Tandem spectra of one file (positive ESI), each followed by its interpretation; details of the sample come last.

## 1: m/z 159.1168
1. 55.0546,125 (C4H7+ loss of C8H8)
2. 81.0700,27
3. 85.0285,41
4. 91.0542,157 (C7H7+ loss of C5H8)
5. 105.0698,31 (C8H9+ loss of C4H6)
6. 115.0541,21
7. 117.0698,679 (C9H9+ loss of C3H6)
8. 117.9595,38
9. 129.0699,18
10. 130.0775,20
11. 131.0856,143 (C10H11+ loss of C2H4)
12. 131.1179,78
13. 135.9700,23
14. 144.0935,25
15. 159.1168,999 (precursor)
Annotation: Composition C12H15+; not identified further. RT 12.6 min.

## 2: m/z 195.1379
1. 79.0542,174 (C6H7+ loss of C6H12O2)
2. 81.0699,172 (C6H9+ loss of C6H10O2)
3. 93.0698,422 (C7H9+ loss of C5H10O2)
4. 95.0853,302 (C7H11+ loss of C5H8O2)
5. 107.0856,133 (C8H11+ loss of C4H8O2)
6. 121.0647,120 (C8H9O+ loss of C4H10O)
7. 121.1011,163 (C9H13+ loss of C3H6O2)
8. 135.0804,203 (C9H11O+ loss of C3H8O)
9. 135.1168,999 (C10H15+ loss of C2H4O2)
10. 138.0661,150
11. 149.0962,157 (C10H13O+ loss of C2H6O)
12. 149.1330,233 (C11H17+ loss of CH2O2)
13. 153.0544,167
14. 154.1223,141
15. 159.1168,157 (C12H15+ loss of 2 H2O)
16. 177.1274,477 (C12H17O+ loss of H2O)
17. 177.1639,165
18. 195.1378,576 (precursor)
Annotation: Composition C12H19O2+; not identified further. Class: Lactones. RT 12.7 min.

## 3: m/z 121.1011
1. 53.0389,29
2. 55.0545,119 (C4H7+ loss of C5H6)
3. 65.0388,110 (C5H5+ loss of C4H8)
4. 67.0544,59 (C5H7+ loss of C4H6)
5. 79.0542,443 (C6H7+ loss of C3H6)
6. 91.0542,162 (C7H7+ loss of C2H6)
7. 93.0335,27
8. 93.0698,999 (C7H9+ loss of C2H4)
9. 95.0492,62
10. 103.0543,72
11. 105.0447,25
12. 105.0699,202 (C8H9+ loss of CH4)
13. 111.0440,44
14. 119.0855,28
15. 121.1011,852 (precursor)
Annotation: Composition C9H13+; not identified further. RT 12.5 min.

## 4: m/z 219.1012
1. 81.0698,16 (C6H9+ loss of C7H6O3)
2. 95.0854,17 (C7H11+ loss of C6H4O3)
3. 117.0697,12 (C9H9+ loss of C4H6O3)
4. 119.0856,18 (C9H11+ loss of C4H4O3)
5. 121.0646,12 (C8H9O+ loss of C5H6O2)
6. 131.0853,19 (C10H11+ loss of C3H4O3)
7. 135.1168,12 (C10H15+ loss of C3O3)
8. 145.1012,148 (C11H13+ loss of C2H2O3)
9. 155.0853,68 (C12H11+ loss of CH2O2 + H2O)
10. 159.1166,51
11. 163.0752,253 (C10H11O2+ loss of C3H4O)
12. 173.0960,261 (C12H13O+ loss of CH2O2)
13. 173.1322,38
14. 191.1066,240 (C12H15O2+ loss of CO)
15. 191.1429,18
16. 201.1273,27
17. 201.1635,89
18. 219.1014,999 (precursor)
Annotation: Composition C13H15O3+; not identified further. Class: Phenylpropanoic acids. RT 12.5 min.

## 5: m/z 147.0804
1. 55.0181,27 (C3H3O+ loss of C7H8)
2. 55.0545,28 (C4H7+ loss of C6H4O)
3. 64.9275,32
4. 67.0543,27 (C5H7+ loss of C5H4O)
5. 79.0542,71 (C6H7+ loss of C4H4O)
6. 81.0335,25 (C5H5O+ loss of C5H6)
7. 81.0700,28 (C6H9+ loss of C4H2O)
8. 91.0542,390 (C7H7+ loss of C3H4O)
9. 105.0698,355 (C8H9+ loss of C2H2O)
10. 117.0697,58 (C9H9+ loss of CH2O)
11. 119.0489,49 (C8H7O+ loss of C2H4)
12. 119.0855,439 (C9H11+ loss of CO)
13. 123.9644,186
14. 124.0149,417
15. 129.0697,73 (C10H9+ loss of H2O)
16. 132.0574,21
17. 142.0254,57
18. 147.0804,999 (precursor)
Annotation: Composition C10H11O+; not identified further. RT 12.7 min.

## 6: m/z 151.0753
1. 67.0543,63 (C5H7+ loss of C4H4O2)
2. 69.0336,22 (C4H5O+ loss of C5H6O)
3. 81.0699,86 (C6H9+ loss of C3H2O2)
4. 91.0541,23 (C7H7+ loss of C2H4O2)
5. 93.0697,34 (C7H9+ loss of C2H2O2)
6. 95.0493,33 (C6H7O+ loss of C3H4O)
7. 95.0855,161 (C7H11+ loss of C2O2)
8. 100.0243,17
9. 105.0700,50 (C8H9+ loss of CH2O2)
10. 107.0856,20 (C8H11+ loss of CO2)
11. 109.0648,30 (C7H9O+ loss of C2H2O)
12. 109.1015,32
13. 123.0804,242 (C8H11O+ loss of CO)
14. 123.1163,17
15. 128.0192,51
16. 133.1007,38
17. 146.0291,17
18. 151.0753,999 (precursor)
Annotation: Composition C9H11O2+; not identified further. May be an in-source fragment. RT 12.8 min.

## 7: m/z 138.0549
1. 55.9347,76
2. 68.0495,17
3. 69.0336,239 (C4H5O+ loss of C3H3NO)
4. 81.0697,15
5. 82.0651,87 (C5H8N+ loss of C2O2)
6. 82.0732,21
7. 96.0443,745 (C5H6NO+ loss of C2H2O)
8. 96.0889,29
9. 97.0285,60 (C5H5O2+ loss of C2H3N)
10. 110.0599,67 (C6H8NO+ loss of CO)
11. 121.0283,35 (C7H5O2+ loss of NH3)
12. 128.9507,69
13. 138.0550,999 (precursor)
Annotation: Composition C7H8NO2+; not identified further. May be an in-source fragment. RT 12.8 min.

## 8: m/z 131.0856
1. 85.0478,17
2. 88.0043,22
3. 88.0757,16
4. 89.9398,24
5. 91.0542,181 (C7H7+ loss of C3H4)
6. 92.0805,11
7. 97.0097,26
8. 103.0542,36 (C8H7+ loss of C2H4)
9. 107.9507,9
10. 115.0544,11 (C9H7+ loss of CH4)
11. 116.0622,48 (C9H8+•)
12. 125.9608,32
13. 129.0695,43
14. 131.0855,999 (precursor)
Annotation: Composition C10H11+; not identified further. RT 12.5 min.

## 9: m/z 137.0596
1. 53.0390,13
2. 57.0702,47
3. 67.0544,64 (C5H7+ loss of C3H2O2)
4. 69.0336,53 (C4H5O+ loss of C4H4O)
5. 69.0700,23
6. 79.0542,79 (C6H7+ loss of C2H2O2)
7. 79.0584,11
8. 81.0699,560 (C6H9+ loss of C2O2)
9. 91.0543,43 (C7H7+ loss of CH2O2)
10. 93.0698,26 (C7H9+ loss of CO2)
11. 95.0492,11
12. 95.0855,369
13. 109.0648,330 (C7H9O+ loss of CO)
14. 109.1011,45
15. 119.0490,15
16. 122.0360,12
17. 137.0597,999 (precursor)
Annotation: Composition C8H9O2+; not identified further. RT 12.5 min.

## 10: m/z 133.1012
1. 55.0546,30
2. 67.0544,25
3. 79.0543,20
4. 88.0216,39
5. 91.0542,311 (C7H7+ loss of C3H6)
6. 93.0700,26
7. 105.0333,66
8. 105.0698,808 (C8H9+ loss of C2H4)
9. 131.0854,50
10. 133.1012,999 (precursor)
Annotation: Composition C10H13+; not identified further. RT 12.5 min.

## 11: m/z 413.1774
1. 85.0285,22
2. 95.0854,36
3. 109.1013,41 (C8H13+)
4. 121.1012,29
5. 177.1273,200 (C12H17O+)
6. 199.0213,24
7. 219.1740,36
8. 237.1460,999 (C12H22NaO3+ loss of C6H8O6)
9. 237.1831,310 (C13H26NaO2+ loss of C5H4O7)
10. 413.1758,105 (precursor)
Annotation: Ion C18H30NaO9+, likely [M+Na]+ of C18H30O9; structure open. RT 12.5 min.

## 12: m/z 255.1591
1. 81.0699,59 (C6H9+ loss of C8H14O4)
2. 85.0284,999 (C4H5O2+ loss of C10H18O2)
3. 93.0703,35
4. 95.0854,47 (C7H11+ loss of C7H12O4)
5. 107.0855,36
6. 109.1011,40 (C8H13+ loss of C6H10O4)
7. 121.1013,41 (C9H13+ loss of C5H10O4)
8. 135.1168,49 (C10H15+ loss of C4H8O4)
9. 145.1014,85 (C11H13+ loss of C3H10O4)
10. 147.1165,91 (C11H15+ loss of C3H8O4)
11. 153.1272,89 (C10H17O+ loss of C4H6O3)
12. 157.0497,51 (C7H9O4+ loss of C7H14)
13. 159.1164,101 (C12H15+ loss of C2H8O4)
14. 161.1322,46 (C12H17+ loss of C2H6O4)
15. 167.1427,46 (C11H19O+ loss of C3H4O3)
16. 171.1374,36
17. 173.1325,78 (C13H17+ loss of CH6O4)
18. 219.1380,40 (C14H19O2+ loss of 2 H2O)
Annotation: Ion formula probably C14H23O4+. RT 12.6 min.

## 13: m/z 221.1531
1. 81.0700,156 (C6H9+ loss of C8H12O2)
2. 93.0697,127 (C7H9+ loss of C7H12O2)
3. 95.0854,129 (C7H11+ loss of C7H10O2)
4. 105.0696,148 (C8H9+ loss of C6H12O2)
5. 107.0856,126 (C8H11+ loss of C6H10O2)
6. 119.0854,238 (C9H11+ loss of C5H10O2)
7. 121.1010,184 (C9H13+ loss of C5H8O2)
8. 133.1010,153 (C10H13+ loss of C4H8O2)
9. 139.1118,557 (C9H15O+ loss of C5H6O)
10. 147.1169,128 (C11H15+ loss of C3H6O2)
11. 157.1220,140 (C9H17O2+ loss of C5H4)
12. 161.1324,747 (C12H17+ loss of C2H4O2)
13. 175.1116,125 (C12H15O+ loss of C2H6O)
14. 175.1478,242 (C13H19+ loss of CH2O2)
15. 185.1326,179 (C14H17+ loss of 2 H2O)
16. 193.1592,155 (C13H21O+ loss of CO)
17. 203.1429,415 (C14H19O+ loss of H2O)
18. 221.1534,999 (precursor)
Annotation: Composition C14H21O2+; not identified further. RT 12.4 min.

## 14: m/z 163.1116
1. 69.0337,62 (C4H5O+ loss of C7H10)
2. 79.0543,69 (C6H7+ loss of C5H8O)
3. 81.0698,87 (C6H9+ loss of C5H6O)
4. 91.0542,62 (C7H7+ loss of C4H8O)
5. 93.0699,148 (C7H9+ loss of C4H6O)
6. 105.0697,46 (C8H9+ loss of C3H6O)
7. 107.0491,197 (C7H7O+ loss of C4H8)
8. 107.0854,237 (C8H11+ loss of C3H4O)
9. 116.9657,39
10. 117.0699,112 (C9H9+ loss of C2H6O)
11. 119.0855,85 (C9H11+ loss of C2H4O)
12. 121.0648,86 (C8H9O+ loss of C3H6)
13. 121.1012,183 (C9H13+ loss of C2H2O)
14. 135.0804,80 (C9H11O+ loss of C2H4)
15. 135.1169,101 (C10H15+ loss of CO)
16. 139.9819,125
17. 145.1011,436 (C11H13+ loss of H2O)
18. 163.1117,999 (precursor)
Annotation: Composition C11H15O+; not identified further. RT 12.6 min.

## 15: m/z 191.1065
1. 91.0540,27 (C7H7+ loss of C5H8O2)
2. 93.0698,23 (C7H9+ loss of C5H6O2)
3. 105.0697,41 (C8H9+ loss of C4H6O2)
4. 107.0491,22 (C7H7O+ loss of C5H8O)
5. 117.0699,91 (C9H9+ loss of C3H6O2)
6. 119.0855,43 (C9H11+ loss of C3H4O2)
7. 131.0856,107 (C10H11+ loss of C2H4O2)
8. 135.0805,41 (C9H11O+ loss of C3H4O)
9. 135.1169,24 (C10H15+ loss of C2O2)
10. 145.1012,348 (C11H13+ loss of CH2O2)
11. 147.0804,31 (C10H11O+ loss of C2H4O)
12. 147.1166,23 (C11H15+ loss of CO2)
13. 149.0593,21 (C9H9O2+ loss of C3H6)
14. 149.0960,32 (C10H13O+ loss of C2H2O)
15. 163.0753,103 (C10H11O2+ loss of C2H4)
16. 163.1116,147 (C11H15O+ loss of CO)
17. 173.0961,164 (C12H13O+ loss of H2O)
18. 191.1066,999 (precursor)
Annotation: Composition C12H15O2+; not identified further. RT 12.6 min.
Chance of each structure: CCC=Cc1oc(O)c2c1CCC=C2 as [M+H]+, p=0.09; O=C1CC2CCC(=O)C2CC=CCCO1 as [M+H-H2O]+, p=0.05; O=C(O)CCCCCCC1=CC=CC1=O as [M+H-H2O]+ (in silico), p=0.04; none of these, p=0.82

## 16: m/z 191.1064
1. 91.0540,38 (C7H7+ loss of C5H8O2)
2. 105.0698,20 (C8H9+ loss of C4H6O2)
3. 107.0491,27 (C7H7O+ loss of C5H8O)
4. 117.0698,116 (C9H9+ loss of C3H6O2)
5. 119.0853,29 (C9H11+ loss of C3H4O2)
6. 129.0697,33 (C10H9+ loss of C2H6O2)
7. 131.0855,242 (C10H11+ loss of C2H4O2)
8. 133.1012,44 (C10H13+ loss of C2H2O2)
9. 135.0804,23 (C9H11O+ loss of C3H4O)
10. 145.1011,462 (C11H13+ loss of CH2O2)
11. 147.0804,31 (C10H11O+ loss of C2H4O)
12. 149.0961,17
13. 155.0855,26 (C12H11+ loss of 2 H2O)
14. 163.0753,174 (C10H11O2+ loss of C2H4)
15. 163.1116,118 (C11H15O+ loss of CO)
16. 173.0960,167 (C12H13O+ loss of H2O)
17. 173.1326,21
18. 191.1065,999 (precursor)
Annotation: Composition C12H15O2+; not identified further. May be an in-source fragment. RT 12.5 min.

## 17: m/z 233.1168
1. 117.0698,36 (C9H9+ loss of C5H8O3)
2. 121.0648,121 (C8H9O+ loss of C6H8O2)
3. 131.0856,67 (C10H11+ loss of C4H6O3)
4. 135.0805,86 (C9H11O+ loss of C5H6O2)
5. 145.1012,93 (C11H13+ loss of C3H4O3)
6. 149.0597,186 (C9H9O2+ loss of C5H8O)
7. 159.1164,58 (C12H15+ loss of C2H2O3)
8. 163.1117,36 (C11H15O+ loss of C3H2O2)
9. 169.1008,103 (C13H13+ loss of CH2O2 + H2O)
10. 173.0962,215 (C12H13O+ loss of C2H4O2)
11. 187.1118,300 (C13H15O+ loss of CH2O2)
12. 189.1272,86 (C13H17O+ loss of CO2)
13. 191.1067,68 (C12H15O2+ loss of C2H2O)
14. 197.0964,37 (C14H13O+ loss of 2 H2O)
15. 205.1219,85 (C13H17O2+ loss of CO)
16. 215.1065,488 (C14H15O2+ loss of H2O)
17. 215.1424,41
18. 233.1169,999 (precursor)
Annotation: Composition C14H17O3+; not identified further. RT 12.7 min.

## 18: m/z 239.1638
1. 69.0700,43 (C5H9+ loss of C9H14O3)
2. 81.0699,53 (C6H9+ loss of C8H14O3)
3. 95.0855,101 (C7H11+ loss of C7H12O3)
4. 109.1014,53 (C8H13+ loss of C6H10O3)
5. 119.0855,91 (C9H11+ loss of C5H12O3)
6. 133.1013,49 (C10H13+ loss of C4H10O3)
7. 151.0751,104 (C9H11O2+ loss of C5H12O)
8. 161.1322,61
9. 165.0910,50 (C10H13O2+ loss of C4H10O)
10. 175.1479,250 (C13H19+ loss of CH2O2 + H2O)
11. 179.1426,39
12. 185.1326,37
13. 193.1212,33
14. 193.1586,294 (C13H21O+ loss of CH2O2)
15. 203.1428,128 (C14H19O+ loss of 2 H2O)
16. 221.1178,70
17. 221.1533,999 (C14H21O2+ loss of H2O)
18. 239.1638,158 (precursor)
Annotation: [M+H]+ of C14H22O3. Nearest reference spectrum 3,4-Dimethyl-5-pentyl-2-furanpropanoic acid, CCCCCc1oc(CCC(=O)O)c(C)c1C; the fit is partial, so an isomer is as likely. RT 12.7 min.

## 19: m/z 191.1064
1. 91.0541,23 (C7H7+ loss of C5H8O2)
2. 95.0491,28 (C6H7O+ loss of C6H8O)
3. 107.0491,80 (C7H7O+ loss of C5H8O)
4. 107.0855,27 (C8H11+ loss of C4H4O2)
5. 117.0696,108 (C9H9+ loss of C3H6O2)
6. 119.0854,29 (C9H11+ loss of C3H4O2)
7. 121.1010,24 (C9H13+ loss of C3H2O2)
8. 131.0855,94 (C10H11+ loss of C2H4O2)
9. 135.0804,52 (C9H11O+ loss of C3H4O)
10. 135.1167,29 (C10H15+ loss of C2O2)
11. 145.1011,422 (C11H13+ loss of CH2O2)
12. 149.0959,30 (C10H13O+ loss of C2H2O)
13. 155.0851,26 (C12H11+ loss of 2 H2O)
14. 163.0753,111 (C10H11O2+ loss of C2H4)
15. 163.1117,100 (C11H15O+ loss of CO)
16. 173.0960,172 (C12H13O+ loss of H2O)
17. 173.1324,41
18. 191.1064,999 (precursor)
Annotation: Composition C12H15O2+; not identified further. RT 12.7 min.

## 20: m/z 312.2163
1. 60.0810,72 (C3H10N+)
2. 67.0543,47 (C5H7+)
3. 81.0698,50 (C6H9+)
4. 85.0284,999 (C4H5O2+)
5. 95.0492,36
6. 123.1168,74 (C9H15+ loss of C8H15NO4)
7. 133.1012,29
8. 144.1020,32
9. 151.1117,87 (C10H15O+ loss of C7H15NO3)
10. 169.1223,24
11. 253.1432,282 (C14H21O4+ loss of C3H9N)
12. 312.2166,788 (precursor)
Annotation: Lipid: CAR 10:2 (C17H29NO4, [M+H]+). Double-bond position and branching are not determined. RT 12.5 min.

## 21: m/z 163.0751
1. 79.0541,55 (C6H7+ loss of C4H4O2)
2. 81.0699,54 (C6H9+ loss of C4H2O2)
3. 91.0542,240 (C7H7+ loss of C3H4O2)
4. 93.0699,87 (C7H9+ loss of C3H2O2)
5. 105.0696,33
6. 107.0491,999 (C7H7O+ loss of C3H4O)
7. 107.0855,161 (C8H11+ loss of C2O2)
8. 117.0697,171 (C9H9+ loss of CH2O2)
9. 118.0775,50
10. 119.0855,295 (C9H11+ loss of CO2)
11. 121.0648,44 (C8H9O+ loss of C2H2O)
12. 121.1012,112
13. 135.0803,94 (C9H11O+ loss of CO)
14. 135.1167,59
15. 139.9822,49
16. 145.0649,45 (C10H9O+ loss of H2O)
17. 145.1015,65
18. 163.0752,446 (precursor)
Annotation: Composition C10H11O2+; not identified further. RT 12.5 min.

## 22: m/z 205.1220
1. 55.0546,24
2. 91.0542,21
3. 105.0700,34
4. 107.0491,144 (C7H7O+ loss of C6H10O)
5. 117.0697,87 (C9H9+ loss of C4H8O2)
6. 119.0855,59 (C9H11+ loss of C4H6O2)
7. 131.0854,38
8. 135.0801,21
9. 149.0232,46
10. 159.1167,599 (C12H15+ loss of CH2O2)
11. 163.0752,999 (C10H11O2+ loss of C3H6)
12. 177.0912,102 (C11H13O2+ loss of C2H4)
13. 187.1482,26
14. 205.1222,396 (precursor)
Annotation: Composition C13H17O2+; not identified further. Class: Phenylpropanoic acids. RT 12.4 min.

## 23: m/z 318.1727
1. 69.0700,290 (C5H9+)
2. 79.0013,172
3. 81.0698,262 (C6H9+)
4. 88.0393,794 (C3H6NO2+)
5. 95.0854,343 (C7H11+)
6. 96.0278,216
7. 127.0212,212 (C6H7OS+ loss of C9H21NO3)
8. 135.1170,131 (C10H15+ loss of C5H13NO4S)
9. 137.1325,333 (C10H17+ loss of C5H11NO4S)
10. 145.0318,418 (C6H9O2S+ loss of C9H19NO2)
11. 161.1324,389 (C12H17+ loss of C3H11NO4S)
12. 169.1045,784 (C10H17S+ loss of C5H11NO4)
13. 171.1198,124 (C10H19S+ loss of C5H9NO4)
14. 179.1431,260 (C12H19O+ loss of C3H9NO3S)
15. 183.1205,160 (C11H19S+ loss of C4H9NO4)
16. 211.1150,415 (C12H19OS+ loss of C3H9NO3)
17. 229.1255,999 (C12H21O2S+ loss of C3H7NO2)
18. 318.1721,282 (precursor)
Annotation: Ion C15H28NO4S+, likely [M+H]+ of C15H27NO4S; structure open. Class: Carboxylic acids and derivatives. RT 12.7 min.
Chance of each structure for C15H27NO4S [M+H]+: CCCCCCC=CCC(CC(=O)O)SCC(N)C(=O)O (in silico), p=0.05; CCCCCCCC1CC(SCC(N)C(=O)O)CC(=O)O1 (in silico), p=0.05; none of these, p=0.90

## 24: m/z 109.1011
1. 55.0546,55 (C4H7+ loss of C4H6)
2. 65.0388,22
3. 67.0544,844 (C5H7+ loss of C3H6)
4. 69.0700,27
5. 79.0542,55 (C6H7+ loss of C2H6)
6. 81.0699,279 (C6H9+ loss of C2H4)
7. 107.0854,23
8. 109.1012,999 (precursor)
Annotation: Composition C8H13+; not identified further. RT 12.6 min.

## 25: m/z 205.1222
1. 81.0699,60 (C6H9+ loss of C7H8O2)
2. 95.0855,61 (C7H11+ loss of C6H6O2)
3. 105.0699,94 (C8H9+ loss of C5H8O2)
4. 107.0491,151 (C7H7O+ loss of C6H10O)
5. 107.0856,76 (C8H11+ loss of C5H6O2)
6. 117.0699,94 (C9H9+ loss of C4H8O2)
7. 119.0855,85 (C9H11+ loss of C4H6O2)
8. 121.1014,89 (C9H13+ loss of C4H4O2)
9. 131.0856,123 (C10H11+ loss of C3H6O2)
10. 145.1010,154 (C11H13+ loss of C2H4O2)
11. 149.0235,147
12. 149.0957,74 (C10H13O+ loss of C3H4O)
13. 159.1168,542 (C12H15+ loss of CH2O2)
14. 163.0754,999 (C10H11O2+ loss of C3H6)
15. 177.0908,133 (C11H13O2+ loss of C2H4)
16. 187.1115,67 (C13H15O+ loss of H2O)
17. 187.1481,246
18. 205.1220,647 (precursor)
Annotation: Composition C13H17O2+; not identified further. RT 12.5 min.

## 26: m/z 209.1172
1. 67.0544,218 (C5H7+ loss of C7H10O3)
2. 81.0700,421 (C6H9+ loss of C6H8O3)
3. 93.0700,417 (C7H9+ loss of C5H8O3)
4. 95.0854,419 (C7H11+ loss of C5H6O3)
5. 107.0854,501 (C8H11+ loss of C4H6O3)
6. 121.0648,287 (C8H9O+ loss of C4H8O2)
7. 125.0963,195 (C8H13O+ loss of C4H4O2)
8. 135.0808,204 (C9H11O+ loss of C3H6O2)
9. 135.1168,209 (C10H15+ loss of C2H2O3)
10. 139.0750,178 (C8H11O2+ loss of C4H6O)
11. 149.0961,831 (C10H13O+ loss of C2H4O2)
12. 149.1324,920
13. 163.1119,367 (C11H15O+ loss of CH2O2)
14. 163.1481,245
15. 173.1323,323
16. 191.1068,496 (C12H15O2+ loss of H2O)
17. 191.1430,687
18. 209.1168,999 (precursor)
Annotation: Composition C12H17O3+; not identified further. RT 12.8 min.

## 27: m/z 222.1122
1. 76.0394,101 (C2H6NO2+ loss of C10H10O)
2. 91.0542,285 (C7H7+ loss of C5H9NO3)
3. 93.0334,28
4. 93.0700,30
5. 105.0699,63 (C8H9+ loss of C4H7NO3)
6. 117.0697,38
7. 119.0855,997 (C9H11+ loss of C3H5NO3)
8. 121.1014,35
9. 129.0698,56 (C10H9+ loss of C2H7NO3)
10. 142.0495,41 (C6H8NO3+ loss of C6H8)
11. 147.0804,999 (C10H11O+ loss of C2H5NO2)
12. 162.1356,71
13. 176.1067,128 (C11H14NO+ loss of CH2O2)
14. 177.1268,34
15. 181.0714,41
16. 194.1170,24
17. 204.1466,68
18. 222.1122,319 (precursor)
Annotation: Composition C12H16NO3+; not identified further. Class: Carboxylic acids and derivatives. RT 12.6 min.

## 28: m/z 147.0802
1. 65.0385,9
2. 67.0544,18 (C5H7+ loss of C5H4O)
3. 79.0542,18 (C6H7+ loss of C4H4O)
4. 91.0542,437 (C7H7+ loss of C3H4O)
5. 93.0697,13
6. 103.0543,10
7. 105.0698,97 (C8H9+ loss of C2H2O)
8. 117.0698,50 (C9H9+ loss of CH2O)
9. 119.0489,12
10. 119.0855,113 (C9H11+ loss of CO)
11. 123.9643,80
12. 124.0148,158
13. 129.0701,19 (C10H9+ loss of H2O)
14. 137.0961,228
15. 142.0257,29
16. 147.0806,999 (precursor)
Annotation: Composition C10H11O+; not identified further. RT 12.8 min.

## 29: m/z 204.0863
1. 60.0447,130 (C2H6NO+ loss of C6H8O4)
2. 61.0288,47 (C2H5O2+ loss of C6H9NO3)
3. 84.0444,110 (C4H6NO+ loss of C4H8O4)
4. 92.0176,38
5. 96.0445,47 (C5H6NO+ loss of C3H8O4)
6. 97.0286,48 (C5H5O2+ loss of C3H9NO3)
7. 98.0596,73 (C5H8NO+ loss of C3H6O4)
8. 114.0553,55 (C5H8NO2+ loss of C3H6O3)
9. 126.0551,416 (C6H8NO2+ loss of C2H6O3)
10. 138.0549,999 (C7H8NO2+ loss of CH6O3)
11. 139.9820,50
12. 144.0655,239 (C6H10NO3+ loss of C2H4O2)
13. 167.0809,107
14. 168.0652,200 (C8H10NO3+ loss of 2 H2O)
15. 186.0759,98 (C8H12NO4+ loss of H2O)
16. 186.0911,48
17. 204.0862,119 (precursor)
Annotation: Composition C8H14NO5+; not identified further. Class: Organooxygen compounds. RT 12.8 min.

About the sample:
Organism or sample type: Homo sapiens
Preparation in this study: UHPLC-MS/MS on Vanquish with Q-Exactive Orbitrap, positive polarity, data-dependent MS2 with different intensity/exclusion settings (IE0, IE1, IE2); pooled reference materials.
Method: LC-MS/MS positive, data-dependent MS2 setting IE1
Material: urine
Treatment: smokers
Dataset: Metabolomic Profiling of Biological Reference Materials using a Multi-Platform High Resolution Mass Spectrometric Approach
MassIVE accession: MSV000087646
